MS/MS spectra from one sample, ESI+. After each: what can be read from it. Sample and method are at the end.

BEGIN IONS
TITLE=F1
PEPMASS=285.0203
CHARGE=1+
92.0490 111 C6H6N+ (loss of C4H4ClN3O2S)
108.0454 163 C6H6NO+ (loss of C4H4ClN3OS)
130.0196 62
156.0114 999 C6H6NO2S+ (loss of C4H4ClN3)
285.0187 536 C10H10ClN4O2S+ precursor
END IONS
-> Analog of Sulfadiazine (Nc1ccc(S(=O)(=O)Nc2ncccn2)cc1); mass difference +33.9610, +Cl -H. 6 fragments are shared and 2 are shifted. Ion C10H10ClN4O2S+, neutral C10H9ClN4O2S. The scaffold is a hypothesis. Eluted at 2.5 min.

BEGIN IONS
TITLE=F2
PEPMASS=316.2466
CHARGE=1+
85.0279 220 C4H5O2+
147.1185 58
149.0596 413 C9H9O2+ (loss of C8H25NO2)
150.0651 110
192.1459 58
215.0614 60
244.9500 62
250.9365 131
257.1759 106 C14H25O4+ (loss of C3H9N)
316.2511 999 C17H34NO4+ precursor
END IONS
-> acylcarnitine; CAR 10:0; C17H33NO4; [M+H]+. Eluted at 4.3 min.

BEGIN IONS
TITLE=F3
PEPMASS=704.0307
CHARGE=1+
87.0447 414 C4H7O2+
89.0596 876 C4H9O2+
131.0665 213 C7H9F2+
133.0855 999 C6H13O3+
146.0930 264 C5H12N3O2+
177.1123 654 C8H17O4+
199.1270 501
221.1398 426
254.1449 321
441.2597 210
END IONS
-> Level 4: C18H20BrF2N9O14 | [M+H]+. Eluted at 4.3 min.

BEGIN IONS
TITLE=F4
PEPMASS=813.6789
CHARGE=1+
184.0732 999 C5H15NO4P+
264.2660 81
813.6888 185 C47H94N2O6P+ precursor
END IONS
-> SM 42:2;O2, C47H93N2O6P, [M+H]+; sphingomyelin by its class-specific fragments. Only the total of carbons and double bonds is known. Eluted at 6.7 min.

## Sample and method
Sample origin: Homo sapiens
Instrument: impact
Study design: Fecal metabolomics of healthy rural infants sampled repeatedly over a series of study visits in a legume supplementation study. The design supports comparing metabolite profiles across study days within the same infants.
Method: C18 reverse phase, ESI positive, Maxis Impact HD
Material: feces
Clinical group: healthy
Extract: ethanol-water (9:1)
Time: day 6
Dataset: Malawi Legume Study
Keywords: Stool, metabolomics
